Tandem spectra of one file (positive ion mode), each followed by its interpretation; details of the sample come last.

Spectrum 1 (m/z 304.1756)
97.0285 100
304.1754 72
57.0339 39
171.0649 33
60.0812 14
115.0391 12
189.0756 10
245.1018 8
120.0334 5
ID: Composition C14H26NO6+; not identified further. Estimated probability 0.93. Elutes at 1.9 min.
Peak assignments: 57.0339 = C3H5O+; 60.0812 = C3H10N+; 97.0285 = C5H5O2+; 115.0391 = C5H7O3+; 171.0649 = C8H11O4+; 189.0756 = C8H13O5+; 245.1018 = C11H17O6+ (loss of C3H9N); 304.1754 = C14H26NO6+ precursor

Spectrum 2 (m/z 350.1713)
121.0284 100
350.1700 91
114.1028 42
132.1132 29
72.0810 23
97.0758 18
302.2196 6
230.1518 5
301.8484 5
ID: Likely formula C17H23N3O5 ([M+H]+, ion C17H24N3O5+). Estimated probability 0.87. Elutes at 3.7 min.
Peak assignments: 72.0810 = C4H10N+; 97.0758 = C5H9N2+; 114.1028 = C5H12N3+; 121.0284 = C7H5O2+; 132.1132 = C5H14N3O+; 350.1700 = C17H24N3O5+ precursor

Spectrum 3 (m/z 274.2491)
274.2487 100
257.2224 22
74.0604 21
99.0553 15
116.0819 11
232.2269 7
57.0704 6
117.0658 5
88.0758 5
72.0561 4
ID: Likely formula C14H31N3O2 ([M+H]+, ion C14H32N3O2+). Estimated probability 0.96. Elutes at 5.0 min.
Chance of each structure for C14H31N3O2 [M+H]+: 2-(3-decoxy-2-hydroxypropyl)guanidine, CCCCCCCCCCOCC(O)CN=C(N)N, p=48%; not listed, p=52%
Peak assignments: 57.0704 = C4H9+; 74.0604 = C3H8NO+; 88.0758 = C4H10NO+; 99.0553 = C4H7N2O+; 116.0819 = C4H10N3O+; 117.0658 = C4H9N2O2+; 232.2269 = C13H30NO2+ (loss of CH2N2); 257.2224 = C14H29N2O2+ (loss of NH3); 274.2487 = C14H32N3O2+ precursor

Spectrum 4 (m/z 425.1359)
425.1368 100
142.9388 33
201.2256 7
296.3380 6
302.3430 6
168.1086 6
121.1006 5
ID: No annotation. Elutes at 5.1 min.

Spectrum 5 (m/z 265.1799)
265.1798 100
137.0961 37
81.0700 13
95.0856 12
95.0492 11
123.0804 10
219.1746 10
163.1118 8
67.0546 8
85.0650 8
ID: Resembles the [M+H-H2O]+ spectrum of FA 18:3;O2 (m/z 293.2111); the precursor differs by -C2H4. Ion formula C16H25O3+. Treat the relationship as a lead only. Elutes at 5.2 min.
Peak assignments: 67.0546 = C5H7+; 81.0700 = C6H9+; 95.0492 = C6H7O+; 95.0856 = C7H11+; 123.0804 = C8H11O+; 137.0961 = C9H13O+; 163.1118 = C11H15O+; 265.1798 = C16H25O3+ precursor

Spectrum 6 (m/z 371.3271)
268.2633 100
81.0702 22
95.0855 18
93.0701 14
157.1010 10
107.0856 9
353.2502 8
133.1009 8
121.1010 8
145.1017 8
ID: Level 3: C21H43N2O3 | [M]+ | Myristamidopropyl betaine or isomer | CCCCCCCCCCCCCC(=O)NCCC[N+](C)(C)CC(=O)O Chain isomers are possible. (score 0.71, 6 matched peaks). Elutes at 5.6 min.
Peak assignments: 81.0702 = C6H9+; 95.0855 = C7H11+; 268.2633 = C17H34NO+

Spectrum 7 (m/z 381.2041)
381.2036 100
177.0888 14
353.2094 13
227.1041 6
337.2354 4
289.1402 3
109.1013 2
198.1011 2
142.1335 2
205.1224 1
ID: Likely formula C22H30O4 ([M+Na]+, ion C22H30NaO4+). Estimated probability 0.93. Elutes at 5.6 min.
Chance of each structure for C22H30O4 [M+Na]+: CC(C=CC=C(C)C(=O)CC12OC1(C)CC(O)CC2(C)C)=CC=CC=O (in silico), p=19%; not listed, p=81%
Peak assignments: 109.1013 = C8H13+; 177.0888 = C9H14NaO2+; 198.1011 = C12H15NaO+•; 205.1224 = C13H17O2+; 227.1041 = C13H16NaO2+; 353.2094 = C21H30NaO3+ (loss of CO); 381.2036 = C22H30NaO4+ precursor

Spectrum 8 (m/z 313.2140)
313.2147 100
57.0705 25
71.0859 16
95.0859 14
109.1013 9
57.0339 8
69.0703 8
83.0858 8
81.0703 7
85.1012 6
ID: Composition C19H30NaO2+; not identified further. Likely class: Fatty Acyls. Another ion of the same compound would help confirm this. Estimated probability 0.98. Elutes at 7.0 min.
Peak assignments: 57.0339 = C3H5O+; 57.0705 = C4H9+; 69.0703 = C5H9+; 71.0859 = C5H11+; 81.0703 = C6H9+; 83.0858 = C6H11+; 85.1012 = C6H13+; 95.0859 = C7H11+; 109.1013 = C8H13+; 313.2147 = C19H30NaO2+ precursor

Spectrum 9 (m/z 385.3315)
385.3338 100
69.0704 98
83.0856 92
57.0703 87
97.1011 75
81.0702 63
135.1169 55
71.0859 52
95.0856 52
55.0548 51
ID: Likely formula C23H44O4 ([M+H]+, ion C23H45O4+). Estimated probability 0.93. Elutes at 7.2 min.
Peak assignments: 55.0548 = C4H7+; 57.0703 = C4H9+; 69.0704 = C5H9+; 71.0859 = C5H11+; 81.0702 = C6H9+; 83.0856 = C6H11+; 95.0856 = C7H11+; 97.1011 = C7H13+; 135.1169 = C10H15+; 385.3338 = C23H45O4+ precursor

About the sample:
Source given for the study: environmental samples
Instrument: Q Exactive
Method: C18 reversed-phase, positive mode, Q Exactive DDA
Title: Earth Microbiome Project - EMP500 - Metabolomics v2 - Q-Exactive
